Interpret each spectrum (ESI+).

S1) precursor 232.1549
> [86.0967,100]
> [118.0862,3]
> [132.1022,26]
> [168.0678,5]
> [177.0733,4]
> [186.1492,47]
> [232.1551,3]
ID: Ion formula C11H22NO4+; adduct and structure open. Estimated probability 1.00. RT = 184 s.
Peaks: 86.0967 C5H12N+; 132.1022 C6H14NO2+; 186.1492 C10H20NO2+ (CH2O2 lost); 232.1551 C11H22NO4+ (precursor)

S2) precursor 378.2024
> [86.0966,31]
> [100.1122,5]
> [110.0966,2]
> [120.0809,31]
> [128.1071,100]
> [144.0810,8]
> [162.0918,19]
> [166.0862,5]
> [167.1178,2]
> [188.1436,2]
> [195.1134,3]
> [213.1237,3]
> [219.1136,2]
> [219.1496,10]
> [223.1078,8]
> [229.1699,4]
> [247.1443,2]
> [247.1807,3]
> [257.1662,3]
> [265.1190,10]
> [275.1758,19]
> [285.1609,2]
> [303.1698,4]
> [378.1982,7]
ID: C19H28N3O5+; most likely C19H27N3O5 as [M+H]+. No structure assigned. Estimated probability 0.99. RT = 165 s.
Peaks: 86.0966 C5H12N+; 100.1122 C6H14N+; 120.0809 C8H10N+; 128.1071 C7H14NO+; 144.0810 C10H10N+; 162.0918 C10H12NO+; 166.0862 C9H12NO2+; 219.1496 C13H19N2O+; 223.1078 C11H15N2O3+; 229.1699 C15H21N2+; 265.1190 C13H17N2O4+; 275.1758 C16H23N2O2+; 303.1698 C17H23N2O3+ (C2H5NO2 lost)

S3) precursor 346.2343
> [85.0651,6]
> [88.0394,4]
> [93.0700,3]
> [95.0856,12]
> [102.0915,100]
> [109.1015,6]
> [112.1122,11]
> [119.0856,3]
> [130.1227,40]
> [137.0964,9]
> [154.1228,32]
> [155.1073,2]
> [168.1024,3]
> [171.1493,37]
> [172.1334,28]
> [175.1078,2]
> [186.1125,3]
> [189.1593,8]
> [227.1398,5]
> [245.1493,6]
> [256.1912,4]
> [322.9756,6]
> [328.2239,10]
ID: C16H32N3O5+; most likely C16H31N3O5 as [M+H]+. No structure assigned. Class: Carboxylic acids and derivatives. Estimated probability 0.91. RT = 155 s.
Peaks: 85.0651 C5H9O+; 95.0856 C7H11+; 102.0915 C5H12NO+; 109.1015 C8H13+; 112.1122 C7H14N+; 130.1227 C7H16NO+; 137.0964 C9H13O+; 154.1228 C9H16NO+; 171.1493 C9H19N2O+; 172.1334 C9H18NO2+; 189.1593 C9H21N2O2+; 227.1398 C11H19N2O3+; 245.1493 C11H21N2O4+; 328.2239 C16H30N3O4+ (H2O lost)

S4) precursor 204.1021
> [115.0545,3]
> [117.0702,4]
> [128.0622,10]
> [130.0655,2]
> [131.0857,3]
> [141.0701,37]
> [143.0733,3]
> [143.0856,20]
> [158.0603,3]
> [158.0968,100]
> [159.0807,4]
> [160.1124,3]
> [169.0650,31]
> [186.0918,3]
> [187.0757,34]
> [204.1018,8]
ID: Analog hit: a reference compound | NC(Cc1cccc2ccccc12)C(=O)O | [M+H]+ | delta -12.0000 | -C. (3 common, 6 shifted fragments) So [M+H]+ of C12H13NO2. The formula is firmer than the structure. RT = 185 s.
Peaks: 115.0545 C9H7+ (C3H7NO2 lost); 117.0702 C9H9+ (C3H5NO2 lost); 131.0857 C10H11+ (C2H3NO2 lost); 141.0701 C11H9+ (CH5NO2 lost); 143.0856 C11H11+ (CH3NO2 lost); 158.0968 C11H12N+ (CH2O2 lost); 159.0807 C11H11O+ (CH3NO lost); 169.0650 C12H9O+ (H2O + NH3 lost); 187.0757 C12H11O2+ (NH3 lost); 204.1018 C12H14NO2+ (precursor)

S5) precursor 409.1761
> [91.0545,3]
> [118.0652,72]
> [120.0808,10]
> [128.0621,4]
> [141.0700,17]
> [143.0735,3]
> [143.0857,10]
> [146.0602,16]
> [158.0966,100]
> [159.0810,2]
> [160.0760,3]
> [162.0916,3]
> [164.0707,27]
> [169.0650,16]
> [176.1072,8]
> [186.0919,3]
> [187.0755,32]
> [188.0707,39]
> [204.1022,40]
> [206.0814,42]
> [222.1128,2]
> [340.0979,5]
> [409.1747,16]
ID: Ion formula C23H25N2O5+; adduct and structure open. Estimated probability 0.94. RT = 155 s.
Peaks: 118.0652 C8H8N+; 120.0808 C8H10N+; 141.0700 C11H9+; 143.0857 C11H11+; 146.0602 C9H8NO+; 158.0966 C11H12N+; 164.0707 C9H10NO2+; 169.0650 C12H9O+; 176.1072 C11H14NO+; 187.0755 C12H11O2+; 188.0707 C11H10NO2+; 204.1022 C12H14NO2+; 206.0814 C11H12NO3+; 409.1747 C23H25N2O5+ (precursor)

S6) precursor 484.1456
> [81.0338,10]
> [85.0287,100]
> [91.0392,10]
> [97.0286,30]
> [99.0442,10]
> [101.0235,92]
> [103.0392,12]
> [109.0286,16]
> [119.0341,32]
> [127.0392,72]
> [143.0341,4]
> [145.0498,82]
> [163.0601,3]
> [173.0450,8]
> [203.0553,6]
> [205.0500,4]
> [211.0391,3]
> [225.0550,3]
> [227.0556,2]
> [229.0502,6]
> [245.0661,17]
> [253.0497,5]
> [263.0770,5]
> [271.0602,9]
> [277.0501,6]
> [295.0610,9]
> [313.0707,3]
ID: C21H26NO12+; most likely C21H22O12 as [M+NH4]+. No structure assigned. Estimated probability 0.99. RT = 179 s.
Peaks: 81.0338 C5H5O+; 85.0287 C4H5O2+; 91.0392 C3H7O3+; 97.0286 C5H5O2+; 99.0442 C5H7O2+; 101.0235 C4H5O3+; 103.0392 C4H7O3+; 109.0286 C6H5O2+; 119.0341 C4H7O4+; 127.0392 C6H7O3+; 145.0498 C6H9O4+; 173.0450 C7H9O5+; 203.0553 C8H11O6+; 229.0502 C13H9O4+; 245.0661 C10H13O7+; 253.0497 C15H9O4+; 263.0770 C10H15O8+; 271.0602 C15H11O5+

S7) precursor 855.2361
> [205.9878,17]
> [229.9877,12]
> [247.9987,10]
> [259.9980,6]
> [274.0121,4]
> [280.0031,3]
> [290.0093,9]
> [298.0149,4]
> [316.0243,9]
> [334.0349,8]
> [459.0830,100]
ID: Unassigned. RT = 184 s

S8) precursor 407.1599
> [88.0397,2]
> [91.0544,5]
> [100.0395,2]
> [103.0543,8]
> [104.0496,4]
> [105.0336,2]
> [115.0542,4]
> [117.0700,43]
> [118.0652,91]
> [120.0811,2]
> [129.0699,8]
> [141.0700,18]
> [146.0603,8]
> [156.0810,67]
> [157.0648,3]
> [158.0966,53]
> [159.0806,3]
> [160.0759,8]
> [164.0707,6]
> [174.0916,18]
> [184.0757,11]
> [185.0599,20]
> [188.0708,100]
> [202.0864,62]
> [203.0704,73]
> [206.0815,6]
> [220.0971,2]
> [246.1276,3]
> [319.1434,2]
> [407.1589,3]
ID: Ion formula C23H23N2O5+; adduct and structure open. Another ion of the same compound would help confirm this. Estimated probability 0.91. RT = 161 s.
Peaks: 91.0544 C7H7+; 103.0543 C8H7+; 104.0496 C7H6N+; 117.0700 C9H9+; 118.0652 C8H8N+; 129.0699 C10H9+; 141.0700 C11H9+; 146.0603 C9H8NO+; 156.0810 C11H10N+; 158.0966 C11H12N+; 160.0759 C10H10NO+; 164.0707 C9H10NO2+; 174.0916 C11H12NO+; 184.0757 C12H10NO+; 185.0599 C12H9O2+; 188.0708 C11H10NO2+; 202.0864 C12H12NO2+; 203.0704 C12H11O3+; 206.0815 C11H12NO3+; 407.1589 C23H23N2O5+ (precursor)

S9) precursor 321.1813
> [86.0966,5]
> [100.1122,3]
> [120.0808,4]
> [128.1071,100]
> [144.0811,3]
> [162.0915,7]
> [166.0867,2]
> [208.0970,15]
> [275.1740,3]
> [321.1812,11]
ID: C17H25N2O4+; most likely C17H24N2O4 as [M+H]+. No structure assigned. Class: Carboxylic acids and derivatives. Estimated probability 0.94. RT = 158 s.
Ranked candidates for C17H24N2O4 [M+H]+: CC(=O)NC(CC(C)C)C(=O)NC(Cc1ccccc1)C(=O)O 14%; none of these 86%
Peaks: 86.0966 C5H12N+; 128.1071 C7H14NO+; 162.0915 C10H12NO+; 208.0970 C11H14NO3+; 321.1812 C17H25N2O4+ (precursor)

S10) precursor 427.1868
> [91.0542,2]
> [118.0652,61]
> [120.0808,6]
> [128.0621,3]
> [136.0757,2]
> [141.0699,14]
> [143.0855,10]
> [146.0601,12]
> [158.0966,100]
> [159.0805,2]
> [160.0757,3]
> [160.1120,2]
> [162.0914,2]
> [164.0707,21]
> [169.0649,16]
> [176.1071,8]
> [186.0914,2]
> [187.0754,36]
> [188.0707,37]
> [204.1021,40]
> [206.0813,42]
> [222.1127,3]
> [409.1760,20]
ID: C23H27N2O6+; most likely C23H26N2O6 as [M+H]+. No structure assigned. Estimated probability 0.94. RT = 155 s.
Peaks: 118.0652 C8H8N+; 120.0808 C8H10N+; 141.0699 C11H9+; 143.0855 C11H11+; 146.0601 C9H8NO+; 158.0966 C11H12N+; 164.0707 C9H10NO2+; 169.0649 C12H9O+; 176.1071 C11H14NO+; 187.0754 C12H11O2+; 188.0707 C11H10NO2+; 204.1021 C12H14NO2+; 206.0813 C11H12NO3+; 409.1760 C23H25N2O5+ (H2O lost)

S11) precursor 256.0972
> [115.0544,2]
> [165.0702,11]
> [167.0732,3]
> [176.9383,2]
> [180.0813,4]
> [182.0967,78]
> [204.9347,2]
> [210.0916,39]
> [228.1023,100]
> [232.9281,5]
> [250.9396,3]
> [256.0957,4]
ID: C15H14NO3+; most likely C15H13NO3 as [M+H]+. No structure assigned. Estimated probability 0.80. RT = 191 s.
Ranked candidates for C15H13NO3 [M+H]+: O=Cc1ccc2n1C(Cc1ccccc1)C(=O)OC2 31%; none of these 69%
Peaks: 165.0702 C13H9+ (C2H5NO3 lost); 180.0813 C13H10N+ (C2H4O3 lost); 182.0967 C13H12N+ (C2H2O3 lost); 210.0916 C14H12NO+ (CH2O2 lost); 228.1023 C14H14NO2+ (CO lost); 256.0957 C15H14NO3+ (precursor)

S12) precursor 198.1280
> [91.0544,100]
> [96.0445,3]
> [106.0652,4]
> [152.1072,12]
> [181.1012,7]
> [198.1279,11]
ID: Ion formula C14H16N+; adduct and structure open. Estimated probability 1.00. RT = 150 s.
Peaks: 91.0544 C7H7+; 106.0652 C7H8N+ (C7H8 lost); 181.1012 C14H13+ (NH3 lost); 198.1279 C14H16N+ (precursor)

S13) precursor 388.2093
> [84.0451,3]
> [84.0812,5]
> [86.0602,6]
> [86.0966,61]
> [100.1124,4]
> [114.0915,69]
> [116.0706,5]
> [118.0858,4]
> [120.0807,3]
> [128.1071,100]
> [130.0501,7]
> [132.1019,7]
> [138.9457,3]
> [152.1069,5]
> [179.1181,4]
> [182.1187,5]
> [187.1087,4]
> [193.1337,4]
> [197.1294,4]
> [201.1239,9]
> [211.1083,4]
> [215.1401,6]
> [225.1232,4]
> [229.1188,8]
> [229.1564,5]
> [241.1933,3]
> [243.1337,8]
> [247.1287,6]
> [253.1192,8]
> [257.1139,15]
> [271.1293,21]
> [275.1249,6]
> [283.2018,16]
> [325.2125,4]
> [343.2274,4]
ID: C17H30N3O7+; most likely C17H29N3O7 as [M+H]+. No structure assigned. Estimated probability 0.95. RT = 149 s.
Peaks: 84.0812 C5H10N+; 86.0602 C4H8NO+; 86.0966 C5H12N+; 114.0915 C6H12NO+; 116.0706 C5H10NO2+; 118.0858 C5H12NO2+; 128.1071 C7H14NO+; 130.0501 C5H8NO3+; 132.1019 C6H14NO2+; 152.1069 C9H14NO+; 182.1187 C10H16NO2+; 193.1337 C11H17N2O+; 197.1294 C10H17N2O2+; 201.1239 C9H17N2O3+; 215.1401 C10H19N2O3+; 225.1232 C11H17N2O3+; 229.1188 C10H17N2O4+; 243.1337 C11H19N2O4+; 247.1287 C10H19N2O5+; 253.1192 C12H17N2O4+; 257.1139 C11H17N2O5+; 271.1293 C12H19N2O5+; 275.1249 C11H19N2O6+; 283.2018 C15H27N2O3+

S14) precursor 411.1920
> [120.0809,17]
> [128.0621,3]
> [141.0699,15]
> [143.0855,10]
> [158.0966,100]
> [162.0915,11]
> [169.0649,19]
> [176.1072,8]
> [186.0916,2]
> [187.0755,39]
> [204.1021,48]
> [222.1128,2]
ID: C23H27N2O5+; most likely C23H26N2O5 as [M+H]+. No structure assigned. Estimated probability 0.97. RT = 185 s.
Peaks: 120.0809 C8H10N+; 141.0699 C11H9+; 143.0855 C11H11+; 158.0966 C11H12N+; 162.0915 C10H12NO+; 169.0649 C12H9O+; 176.1072 C11H14NO+; 187.0755 C12H11O2+; 204.1021 C12H14NO2+

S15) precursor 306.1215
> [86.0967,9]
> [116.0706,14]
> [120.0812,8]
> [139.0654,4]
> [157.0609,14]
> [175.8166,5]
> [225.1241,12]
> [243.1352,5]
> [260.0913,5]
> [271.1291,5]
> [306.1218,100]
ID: cyclo(L-Trp-L-Pro), O=C1NC(Cc2c[nH]c3ccccc23)C(=O)N2CCCC12 or a close isomer (C16H17N3O2, [M+Na]+). Another ion of the same compound would help confirm this. Estimated probability 0.91. RT = 156 s.
Peaks: 86.0967 C5H12N+; 116.0706 C5H10NO2+; 120.0812 C8H10N+; 157.0609 C7H8N3Na+•; 260.0913 C15H13N2NaO+•; 306.1218 C16H17N3NaO2+ (precursor)

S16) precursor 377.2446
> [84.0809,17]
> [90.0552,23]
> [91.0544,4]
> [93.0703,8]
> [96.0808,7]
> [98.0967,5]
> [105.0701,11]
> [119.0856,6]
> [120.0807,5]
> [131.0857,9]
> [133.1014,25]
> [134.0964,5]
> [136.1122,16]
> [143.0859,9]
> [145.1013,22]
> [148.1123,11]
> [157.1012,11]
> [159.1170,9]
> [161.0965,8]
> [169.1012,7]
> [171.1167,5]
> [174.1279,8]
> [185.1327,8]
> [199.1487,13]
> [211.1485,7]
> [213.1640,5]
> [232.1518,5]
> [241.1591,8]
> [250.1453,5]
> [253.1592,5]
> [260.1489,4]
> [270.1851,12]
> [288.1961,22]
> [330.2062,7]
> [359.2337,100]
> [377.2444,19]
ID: C21H33N2O4+; most likely C21H32N2O4 as [M+H]+. No structure assigned. Estimated probability 0.71. RT = 170 s.
Peaks: 84.0809 C5H10N+; 90.0552 C3H8NO2+; 91.0544 C7H7+; 93.0703 C7H9+; 96.0808 C6H10N+; 98.0967 C6H12N+; 105.0701 C8H9+; 119.0856 C9H11+; 120.0807 C8H10N+; 131.0857 C10H11+; 133.1014 C10H13+; 134.0964 C9H12N+; 136.1122 C9H14N+; 143.0859 C11H11+; 145.1013 C11H13+; 148.1123 C10H14N+; 157.1012 C12H13+; 159.1170 C12H15+; 161.0965 C11H13O+; 169.1012 C13H13+; 171.1167 C13H15+; 174.1279 C12H16N+; 185.1327 C14H17+; 199.1487 C15H19+; 211.1485 C16H19+; 213.1640 C16H21+; 241.1591 C17H21O+; 253.1592 C18H21O+; 270.1851 C18H24NO+; 288.1961 C18H26NO2+ (C3H7NO2 lost); 330.2062 C20H28NO3+ (CH5NO lost); 359.2337 C21H31N2O3+ (H2O lost); 377.2444 C21H33N2O4+ (precursor)

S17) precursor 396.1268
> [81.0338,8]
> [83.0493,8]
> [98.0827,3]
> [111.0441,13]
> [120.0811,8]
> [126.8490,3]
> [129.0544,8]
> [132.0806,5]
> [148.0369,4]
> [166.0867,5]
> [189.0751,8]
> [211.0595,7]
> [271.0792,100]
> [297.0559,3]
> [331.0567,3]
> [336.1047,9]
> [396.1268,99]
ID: C16H23NNaO9+; most likely C16H23NO9 as [M+Na]+. No structure assigned. Estimated probability 0.96. RT = 169 s.
Peaks: 81.0338 C5H5O+; 83.0493 C5H7O+; 111.0441 C6H7O2+; 120.0811 C8H10N+; 129.0544 C6H9O3+; 132.0806 C9H10N+; 166.0867 C9H12NO2+; 189.0751 C8H13O5+; 211.0595 C10H11O5+; 271.0792 C10H16NaO7+; 336.1047 C14H19NNaO7+ (C2H4O2 lost); 396.1268 C16H23NNaO9+ (precursor)

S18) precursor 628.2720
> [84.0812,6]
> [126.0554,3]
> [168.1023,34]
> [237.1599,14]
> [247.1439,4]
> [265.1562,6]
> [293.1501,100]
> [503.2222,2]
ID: Unknown. RT = 178 s

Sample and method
Organism or sample type: Bacillus subtilis
Instrument: Q Exactive
Study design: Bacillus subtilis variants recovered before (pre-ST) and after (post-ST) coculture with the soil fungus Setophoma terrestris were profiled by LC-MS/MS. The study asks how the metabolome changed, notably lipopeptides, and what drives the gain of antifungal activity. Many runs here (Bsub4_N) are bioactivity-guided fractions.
Project: Bacillus-Fungus interaction IV
